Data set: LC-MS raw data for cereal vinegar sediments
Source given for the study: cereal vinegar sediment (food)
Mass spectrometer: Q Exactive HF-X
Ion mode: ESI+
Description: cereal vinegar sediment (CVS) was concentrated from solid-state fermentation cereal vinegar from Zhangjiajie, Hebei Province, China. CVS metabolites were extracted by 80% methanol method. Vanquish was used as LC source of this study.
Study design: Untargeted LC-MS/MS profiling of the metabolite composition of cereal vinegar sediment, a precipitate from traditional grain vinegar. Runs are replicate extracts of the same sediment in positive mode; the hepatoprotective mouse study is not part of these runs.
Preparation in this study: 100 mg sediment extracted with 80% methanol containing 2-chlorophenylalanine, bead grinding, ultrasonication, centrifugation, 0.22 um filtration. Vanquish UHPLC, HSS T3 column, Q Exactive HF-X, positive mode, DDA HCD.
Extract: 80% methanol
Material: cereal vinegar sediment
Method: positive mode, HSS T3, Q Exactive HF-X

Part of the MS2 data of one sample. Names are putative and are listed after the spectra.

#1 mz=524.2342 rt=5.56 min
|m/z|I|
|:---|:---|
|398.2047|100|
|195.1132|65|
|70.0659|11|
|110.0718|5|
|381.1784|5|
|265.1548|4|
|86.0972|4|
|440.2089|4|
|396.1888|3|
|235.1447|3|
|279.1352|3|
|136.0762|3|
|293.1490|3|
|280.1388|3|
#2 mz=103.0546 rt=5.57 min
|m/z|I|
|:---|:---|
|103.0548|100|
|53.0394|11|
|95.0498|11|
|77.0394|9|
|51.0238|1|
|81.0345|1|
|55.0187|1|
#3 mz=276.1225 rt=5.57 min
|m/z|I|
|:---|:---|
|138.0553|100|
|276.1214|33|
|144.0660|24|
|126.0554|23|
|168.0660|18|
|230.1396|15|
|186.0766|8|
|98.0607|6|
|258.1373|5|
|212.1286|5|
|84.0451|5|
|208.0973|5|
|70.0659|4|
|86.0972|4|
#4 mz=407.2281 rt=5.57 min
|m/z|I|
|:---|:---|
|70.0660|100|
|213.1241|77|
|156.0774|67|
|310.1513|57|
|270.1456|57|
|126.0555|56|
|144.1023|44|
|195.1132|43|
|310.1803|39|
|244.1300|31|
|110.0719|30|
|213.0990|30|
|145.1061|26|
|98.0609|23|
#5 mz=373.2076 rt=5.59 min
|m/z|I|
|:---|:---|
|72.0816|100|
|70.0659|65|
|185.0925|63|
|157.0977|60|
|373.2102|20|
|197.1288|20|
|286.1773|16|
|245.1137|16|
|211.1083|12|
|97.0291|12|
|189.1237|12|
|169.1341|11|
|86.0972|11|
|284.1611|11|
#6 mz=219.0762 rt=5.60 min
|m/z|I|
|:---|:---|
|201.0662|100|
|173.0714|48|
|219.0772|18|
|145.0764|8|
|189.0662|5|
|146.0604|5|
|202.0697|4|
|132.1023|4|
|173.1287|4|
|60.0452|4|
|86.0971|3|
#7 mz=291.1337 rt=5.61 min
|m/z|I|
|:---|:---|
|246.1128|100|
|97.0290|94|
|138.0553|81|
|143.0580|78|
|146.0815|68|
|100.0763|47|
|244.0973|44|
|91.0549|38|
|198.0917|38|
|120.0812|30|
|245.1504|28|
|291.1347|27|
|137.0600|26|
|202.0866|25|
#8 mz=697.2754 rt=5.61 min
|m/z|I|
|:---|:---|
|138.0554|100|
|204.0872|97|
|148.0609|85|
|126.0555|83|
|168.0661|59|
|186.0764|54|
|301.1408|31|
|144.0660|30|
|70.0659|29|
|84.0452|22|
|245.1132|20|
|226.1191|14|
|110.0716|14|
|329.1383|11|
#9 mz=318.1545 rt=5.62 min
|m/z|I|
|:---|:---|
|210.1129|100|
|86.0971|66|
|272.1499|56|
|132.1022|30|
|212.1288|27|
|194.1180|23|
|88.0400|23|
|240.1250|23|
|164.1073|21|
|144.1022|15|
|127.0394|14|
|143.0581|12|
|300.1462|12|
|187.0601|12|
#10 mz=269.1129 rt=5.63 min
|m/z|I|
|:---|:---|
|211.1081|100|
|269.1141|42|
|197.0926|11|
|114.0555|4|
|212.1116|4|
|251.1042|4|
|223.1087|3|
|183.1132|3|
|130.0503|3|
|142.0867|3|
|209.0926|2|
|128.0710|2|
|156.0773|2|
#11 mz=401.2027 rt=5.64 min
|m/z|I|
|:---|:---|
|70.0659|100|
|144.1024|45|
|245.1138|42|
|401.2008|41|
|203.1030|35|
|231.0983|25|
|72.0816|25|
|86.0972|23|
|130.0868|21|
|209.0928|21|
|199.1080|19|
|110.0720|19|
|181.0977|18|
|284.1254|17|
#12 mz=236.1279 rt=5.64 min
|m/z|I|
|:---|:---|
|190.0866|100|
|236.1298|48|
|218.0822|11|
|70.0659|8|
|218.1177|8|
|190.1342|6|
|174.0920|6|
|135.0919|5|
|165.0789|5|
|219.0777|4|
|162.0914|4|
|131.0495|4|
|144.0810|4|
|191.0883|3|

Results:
1 (524.2342): Unknown.
2 (103.0546): Composition C8H7+; not identified further.
Peak formulas, by exact mass: m/z 51.0238 C4H3+ (loss of C4H4); m/z 53.0394 C4H5+ (loss of C4H2); m/z 77.0394 C6H5+ (loss of C2H2); m/z 103.0548 precursor
3 (276.1225): The ion is best explained as C15H18NO4+.
Peak formulas, by exact mass: m/z 70.0659 C4H8N+; m/z 84.0451 C4H6NO+; m/z 98.0607 C5H8NO+; m/z 126.0554 C6H8NO2+; m/z 138.0553 C7H8NO2+; m/z 144.0660 C6H10NO3+; m/z 168.0660 C8H10NO3+; m/z 186.0766 C8H12NO4+ (loss of C7H6); m/z 208.0973 C11H14NO3+ (loss of C4H4O); m/z 276.1214 precursor
4 (407.2281): Ion C20H31N4O5+, likely [M+H]+ of C20H30N4O5; structure open.
Possible structures for C20H30N4O5 [M+H]+ (probability): 0.10 O=C(O)C1CCCN1C(=O)C1CCCN1C(=O)C1CCCN1C(=O)C1CCCN1 (in silico); 0.90 other
Peak formulas, by exact mass: m/z 70.0660 C4H8N+; m/z 98.0609 C5H8NO+; m/z 110.0719 C5H8N3+; m/z 126.0555 C6H8NO2+; m/z 144.1023 C7H14NO2+; m/z 156.0774 C6H10N3O2+; m/z 195.1132 C10H15N2O2+; m/z 213.0990 C8H13N4O3+; m/z 213.1241 C10H17N2O3+; m/z 244.1300 C10H18N3O4+; m/z 270.1456 C12H20N3O4+; m/z 310.1803 C18H22N4O+•
5 (373.2076): Ion C16H29N4O6+, likely [M+H]+ of C16H28N4O6; structure open.
Possible structures for C16H28N4O6 [M+H]+ (probability): 0.18 CC(NC(=O)C(NC(=O)C1CCCN1C(=O)C(N)CO)C(C)C)C(=O)O (in silico); 0.82 other
Peak formulas, by exact mass: m/z 70.0659 C4H8N+; m/z 72.0816 C4H10N+; m/z 86.0972 C5H12N+; m/z 97.0291 C5H5O2+; m/z 157.0977 C7H13N2O2+; m/z 169.1341 C9H17N2O+; m/z 185.0925 C8H13N2O3+; m/z 189.1237 C8H17N2O3+; m/z 197.1288 C10H17N2O2+; m/z 211.1083 C10H15N2O3+; m/z 245.1137 C10H17N2O5+; m/z 284.1611 C13H22N3O4+ (loss of C3H7NO2); m/z 286.1773 C13H24N3O4+ (loss of C3H5NO2); m/z 373.2102 precursor
6 (219.0762): Ion C11H11N2O3+, likely [M+H]+ of C11H10N2O3; structure open.
Peak formulas, by exact mass: m/z 145.0764 C9H9N2+ (loss of C2H2O3); m/z 146.0604 C9H8NO+ (loss of C2H3NO2); m/z 173.0714 C10H9N2O+ (loss of CH2O2); m/z 189.0662 C10H9N2O2+ (loss of CH2O); m/z 201.0662 C11H9N2O2+ (loss of H2O); m/z 219.0772 precursor
7 (291.1337): Composition C15H19N2O4+; not identified further. May be an in-source fragment.
Peak formulas, by exact mass: m/z 91.0549 C7H7+; m/z 97.0290 C5H5O2+; m/z 100.0763 C5H10NO+; m/z 120.0812 C8H10N+; m/z 137.0600 C8H9O2+; m/z 138.0553 C7H8NO2+; m/z 146.0815 C6H12NO3+; m/z 198.0917 C13H12NO+ (loss of C2H7NO3); m/z 202.0866 C12H12NO2+ (loss of C3H7NO2); m/z 244.0973 C14H14NO3+ (loss of CH5NO); m/z 246.1128 C14H16NO3+ (loss of CH3NO); m/z 291.1347 precursor
8 (697.2754): Ion C27H45N4O17+, likely [M+H]+ of C27H44N4O17; structure open.
Possible structures for C27H44N4O17 [M+H]+ (probability): 0.47 (NAG)(NAM)-Ae, CC(=O)NC1C(OC2C(CO)OC(O)C(NC(C)=O)C2OC(C)C(=O)NC(C)C(=O)NC(CCC(=O)O)C(=O)O)OC(CO)C(O)C1O; 0.53 other
Peak formulas, by exact mass: m/z 70.0659 C4H8N+; m/z 84.0452 C4H6NO+; m/z 110.0716 C5H8N3+; m/z 126.0555 C6H8NO2+; m/z 138.0554 C7H8NO2+; m/z 144.0660 C6H10NO3+; m/z 148.0609 C5H10NO4+; m/z 168.0661 C8H10NO3+; m/z 186.0764 C8H12NO4+; m/z 204.0872 C8H14NO5+; m/z 226.1191 C10H16N3O3+; m/z 301.1408 C13H21N2O6+; m/z 329.1383 C17H19N3O4+•
9 (318.1545): Ion C14H24NO7+, likely [M+H]+ of C14H23NO7; structure open.
Peak formulas, by exact mass: m/z 86.0971 C5H12N+; m/z 88.0400 C3H6NO2+; m/z 127.0394 C6H7O3+; m/z 132.1022 C6H14NO2+; m/z 144.1022 C7H14NO2+; m/z 164.1073 C10H14NO+; m/z 187.0601 C8H11O5+; m/z 194.1180 C11H16NO2+; m/z 210.1129 C11H16NO3+; m/z 212.1288 C11H18NO3+; m/z 240.1250 C12H18NO4+ (loss of C2H6O3); m/z 272.1499 C13H22NO5+ (loss of CH2O2); m/z 300.1462 C14H22NO6+ (loss of H2O)
10 (269.1129): Ion C12H17N2O5+, likely [M+H]+ of C12H16N2O5; structure open.
Peak formulas, by exact mass: m/z 197.0926 C9H13N2O3+ (loss of C3H4O2); m/z 211.1081 C10H15N2O3+ (loss of C2H2O2); m/z 269.1141 precursor
11 (401.2027): Ion C17H29N4O7+, likely [M+H]+ of C17H28N4O7; structure open.
Peak formulas, by exact mass: m/z 70.0659 C4H8N+; m/z 72.0816 C4H10N+; m/z 86.0972 C5H12N+; m/z 110.0720 C5H8N3+; m/z 130.0868 C6H12NO2+; m/z 144.1024 C7H14NO2+; m/z 181.0977 C9H13N2O2+; m/z 199.1080 C9H15N2O3+; m/z 203.1030 C8H15N2O4+; m/z 209.0928 C10H13N2O3+; m/z 231.0983 C9H15N2O5+; m/z 245.1138 C10H17N2O5+; m/z 284.1254 C12H18N3O5+; m/z 401.2008 precursor
12 (236.1279): Ion C13H18NO3+, likely [M+H]+ of C13H17NO3; structure open.
Peak formulas, by exact mass: m/z 70.0659 C4H8N+; m/z 174.0920 C11H12NO+ (loss of C2H6O2); m/z 190.0866 C11H12NO2+ (loss of C2H6O); m/z 218.1177 C13H16NO2+ (loss of H2O); m/z 236.1298 precursor
